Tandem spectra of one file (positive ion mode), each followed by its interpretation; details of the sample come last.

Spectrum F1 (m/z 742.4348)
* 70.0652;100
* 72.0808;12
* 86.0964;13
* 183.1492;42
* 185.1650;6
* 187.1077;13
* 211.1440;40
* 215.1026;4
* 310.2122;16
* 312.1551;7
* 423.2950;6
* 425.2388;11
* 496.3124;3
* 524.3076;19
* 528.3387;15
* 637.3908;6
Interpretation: C34H60N7O11+; most likely C34H59N7O11 as [M+H]+. No structure assigned. Class: Carboxylic acids and derivatives. Estimated probability 0.98. tR 266 s.

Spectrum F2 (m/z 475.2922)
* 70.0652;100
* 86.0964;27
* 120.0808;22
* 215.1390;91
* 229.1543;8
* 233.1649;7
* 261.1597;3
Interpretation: The ion is C25H39N4O5+. Estimated probability 0.98. tR 263 s.

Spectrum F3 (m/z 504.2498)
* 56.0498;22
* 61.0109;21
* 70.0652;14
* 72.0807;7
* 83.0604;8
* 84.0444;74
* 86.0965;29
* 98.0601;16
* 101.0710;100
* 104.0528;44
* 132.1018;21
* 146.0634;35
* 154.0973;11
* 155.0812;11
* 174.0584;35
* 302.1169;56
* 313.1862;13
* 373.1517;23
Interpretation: Fragments: 101.0710 C4H9N2O+, 84.0444 C4H6NO+. C21H38N5O7S+; most likely C21H37N5O7S as [M+H]+. No structure assigned. Estimated probability 0.99. tR 261 s.
Chance of each structure for C21H37N5O7S [M+H]+: CSCCC(NC(C)=O)C(=O)NC(CCC(N)=O)C(=O)NC(C)C(=O)NC(CC(C)C)C(=O)O (in silico), p=0.07; CCC(C)C(NC(=O)C(C)NC(=O)C(CCC(N)=O)NC(=O)C(CCSC)NC(C)=O)C(=O)O (in silico), p=0.03; none of these, p=0.90

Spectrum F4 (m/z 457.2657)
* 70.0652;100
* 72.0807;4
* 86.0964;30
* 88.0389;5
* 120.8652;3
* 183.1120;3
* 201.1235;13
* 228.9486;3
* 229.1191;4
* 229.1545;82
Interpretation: The ion is C21H37N4O7+. Estimated probability 1.00. tR 258 s.

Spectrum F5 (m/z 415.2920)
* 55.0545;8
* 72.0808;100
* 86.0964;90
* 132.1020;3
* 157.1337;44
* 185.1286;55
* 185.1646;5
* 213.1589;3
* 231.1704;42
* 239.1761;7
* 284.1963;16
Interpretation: C20H39N4O5+; most likely C20H38N4O5 as [M+H]+. No structure assigned. Estimated probability 1.00. tR 262 s.
Chance of each structure for C20H38N4O5 [M+H]+: CCC(C)C(NC(=O)C(NC(=O)C(NC(=O)C(C)N)C(C)CC)C(C)C)C(=O)O (in silico), p=0.07; CCC(C)C(NC(=O)C(C)N)C(=O)NC(C(=O)NC(CC(C)C)C(=O)O)C(C)C (in silico), p=0.03; none of these, p=0.90

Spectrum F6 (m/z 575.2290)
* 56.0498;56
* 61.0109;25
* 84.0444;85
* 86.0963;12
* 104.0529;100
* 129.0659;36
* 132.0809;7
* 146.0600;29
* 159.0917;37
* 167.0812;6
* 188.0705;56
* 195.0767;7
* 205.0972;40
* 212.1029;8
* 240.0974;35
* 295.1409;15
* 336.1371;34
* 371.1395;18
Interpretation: Peaks explained: 188.0705 C11H10NO2+, 104.0529 C4H10NS+, 84.0444 C4H6NO+, 56.0498 C3H6N+. C26H35N6O7S+; most likely C26H34N6O7S as [M+H]+. No structure assigned. Estimated probability 1.00. tR 262 s.
Chance of each structure for C26H34N6O7S [M+H]+: CSCCC(NC(=O)C(CCC(N)=O)NC(=O)C1CCC(=O)N1)C(=O)NC(Cc1c[nH]c2ccccc12)C(=O)O (in silico), p=0.23; none of these, p=0.77

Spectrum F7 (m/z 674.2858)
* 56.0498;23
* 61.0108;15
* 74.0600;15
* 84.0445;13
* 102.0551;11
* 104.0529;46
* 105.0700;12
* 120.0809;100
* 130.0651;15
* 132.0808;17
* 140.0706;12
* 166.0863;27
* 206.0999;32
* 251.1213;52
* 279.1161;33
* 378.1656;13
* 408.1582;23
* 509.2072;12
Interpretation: C32H44N5O9S+; most likely C32H43N5O9S as [M+H]+. No structure assigned. Class: Carboxylic acids and derivatives. Estimated probability 0.98. tR 263 s.
Chance of each structure for C32H43N5O9S [M+H]+: CSCCC(N)C(=O)NC(Cc1ccccc1)C(=O)NC(CCC(=O)O)C(=O)NC(C(=O)NC(Cc1ccccc1)C(=O)O)C(C)O (in silico), p=0.21; none of these, p=0.79

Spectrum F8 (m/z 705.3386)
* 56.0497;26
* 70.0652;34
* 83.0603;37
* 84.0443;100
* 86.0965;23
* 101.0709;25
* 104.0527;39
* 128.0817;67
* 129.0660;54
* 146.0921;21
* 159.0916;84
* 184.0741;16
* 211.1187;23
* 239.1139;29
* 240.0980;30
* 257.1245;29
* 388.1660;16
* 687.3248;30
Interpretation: C32H49N8O8S+; most likely C32H48N8O8S as [M+H]+. No structure assigned. Estimated probability 0.93. tR 268 s.
Chance of each structure for C32H48N8O8S [M+H]+: CCC(C)C(NC(=O)C(Cc1c[nH]c2ccccc12)NC(=O)C(CCSC)NC(=O)C(CCC(N)=O)NC(=O)C(N)CCC(N)=O)C(=O)O (in silico), p=0.08; CSCCC(NC(=O)C(CCC(N)=O)NC(=O)C(N)CCC(N)=O)C(=O)NC(Cc1c[nH]c2ccccc12)C(=O)NC(CC(C)C)C(=O)O (in silico), p=0.04; none of these, p=0.88

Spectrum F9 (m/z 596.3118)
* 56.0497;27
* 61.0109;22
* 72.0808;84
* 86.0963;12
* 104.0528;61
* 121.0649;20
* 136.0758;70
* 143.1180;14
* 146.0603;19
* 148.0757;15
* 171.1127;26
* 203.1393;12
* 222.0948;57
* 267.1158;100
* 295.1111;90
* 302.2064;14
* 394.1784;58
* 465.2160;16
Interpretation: C28H46N5O7S+; most likely C28H45N5O7S as [M+H]+. No structure assigned. Estimated probability 0.99. tR 264 s.

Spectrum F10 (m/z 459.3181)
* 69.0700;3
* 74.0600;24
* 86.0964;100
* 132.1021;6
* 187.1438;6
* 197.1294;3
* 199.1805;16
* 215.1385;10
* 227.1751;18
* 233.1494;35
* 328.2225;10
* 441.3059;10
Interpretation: Fragments: 233.1494 C10H21N2O4+, 86.0964 C5H12N+, 74.0600 C3H8NO+. C22H43N4O6+; most likely C22H42N4O6 as [M+H]+. No structure assigned. Class: Polypeptides. Estimated probability 1.00. tR 268 s.

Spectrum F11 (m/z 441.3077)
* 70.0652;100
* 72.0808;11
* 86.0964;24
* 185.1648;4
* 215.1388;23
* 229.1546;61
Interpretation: C22H41N4O5+; most likely C22H40N4O5 as [M+H]+. No structure assigned. Estimated probability 0.99. tR 259 s.
Chance of each structure for C22H40N4O5 [M+H]+: CCC(C)C(N)C(=O)NC(C(=O)N1CCCC1C(=O)NC(C(=O)O)C(C)CC)C(C)C (in silico), p=0.13; none of these, p=0.87

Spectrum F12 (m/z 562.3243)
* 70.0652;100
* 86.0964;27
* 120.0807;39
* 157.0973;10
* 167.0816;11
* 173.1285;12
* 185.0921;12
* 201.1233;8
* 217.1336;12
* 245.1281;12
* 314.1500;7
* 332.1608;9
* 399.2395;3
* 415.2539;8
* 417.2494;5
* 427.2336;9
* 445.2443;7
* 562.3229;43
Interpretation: C28H44N5O7+; most likely C28H43N5O7 as [M+H]+. No structure assigned. Estimated probability 0.99. tR 268 s.
Chance of each structure for C28H43N5O7 [M+H]+: CCC(C)C(NC(=O)C(CO)NC(=O)C1CCCN1C(=O)C(N)Cc1ccccc1)C(=O)NC(C(=O)O)C(C)C (in silico), p=0.19; none of these, p=0.81

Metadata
Source: Homo sapiens
Mass spectrometer: Q Exactive
Clinical group: cystic fibrosis
Treatment: after Trikafta
Dataset: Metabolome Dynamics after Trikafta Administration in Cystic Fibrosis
Tags: Cystic fibrosis, TRIKAFTA
